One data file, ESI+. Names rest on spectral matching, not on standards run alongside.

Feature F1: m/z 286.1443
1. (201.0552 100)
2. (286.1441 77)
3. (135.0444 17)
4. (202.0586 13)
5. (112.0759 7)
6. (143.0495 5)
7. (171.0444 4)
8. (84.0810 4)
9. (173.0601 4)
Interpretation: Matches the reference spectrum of Piperine. Formula C17H19NO3, ion [M+H]+, structure O=C(C=CC=Cc1ccc2c(c1)OCO2)N1CCCCC1. Class: Alkaloids and derivatives. Observed at 4.6 min.
Assigned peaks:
  84.0810 C5H10N+ tetrahydropyridinium (piperidine type)
  112.0759 C6H10NO+ (piece *C(=O)N1CCCCC1)
  135.0444 C8H7O2+
  143.0495 C10H7O+
  171.0444 C11H7O2+
  173.0601 C11H9O2+ (piece *C=CC=Cc1ccc2c(c1)OCO2)
  201.0552 C12H9O3+ (piece *C(=O)C=CC=Cc1ccc2c(c1)OCO2)
  286.1441 precursor

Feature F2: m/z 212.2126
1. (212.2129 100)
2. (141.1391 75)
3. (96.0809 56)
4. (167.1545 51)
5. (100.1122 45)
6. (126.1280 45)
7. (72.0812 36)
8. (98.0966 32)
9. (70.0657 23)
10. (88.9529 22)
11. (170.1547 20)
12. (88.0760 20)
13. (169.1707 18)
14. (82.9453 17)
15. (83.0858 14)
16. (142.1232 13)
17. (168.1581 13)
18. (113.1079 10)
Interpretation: Likely formula C12H25N3 ([M+H]+, ion C12H26N3+). Observed at 4.6 min.
Assigned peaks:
  70.0657 C4H8N+
  72.0812 C4H10N+
  83.0858 C6H11+
  96.0809 C6H10N+
  98.0966 C6H12N+
  100.1122 C6H14N+
  113.1079 C6H13N2+
  126.1280 C8H16N+
  141.1391 C8H17N2+
  167.1545 C10H19N2+
  169.1707 C10H21N2+
  212.2129 precursor

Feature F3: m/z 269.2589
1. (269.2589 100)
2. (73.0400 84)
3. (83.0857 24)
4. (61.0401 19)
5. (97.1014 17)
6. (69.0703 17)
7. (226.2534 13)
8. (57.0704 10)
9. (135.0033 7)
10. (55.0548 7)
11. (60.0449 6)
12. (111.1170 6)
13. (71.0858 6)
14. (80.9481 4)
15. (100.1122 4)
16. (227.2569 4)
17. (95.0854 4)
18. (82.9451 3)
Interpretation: Likely formula C16H32N2O ([M+H]+, ion C16H33N2O+). Observed at 4.7 min.
Assigned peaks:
  55.0548 C4H7+
  57.0704 C4H9+
  60.0449 C2H6NO+
  69.0703 C5H9+
  71.0858 C5H11+
  73.0400 C2H5N2O+
  83.0857 C6H11+
  95.0854 C7H11+
  97.1014 C7H13+
  100.1122 C6H14N+
  111.1170 C8H15+
  226.2534 C15H32N+
  269.2589 precursor

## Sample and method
Species: Homo sapiens
Mass spectrometer: Q Exactive
Study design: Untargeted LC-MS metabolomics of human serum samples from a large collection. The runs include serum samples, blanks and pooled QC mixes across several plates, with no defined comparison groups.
Material: serum
Study: U19 T1000 Serum Untargeted Metabolomics
Keywords: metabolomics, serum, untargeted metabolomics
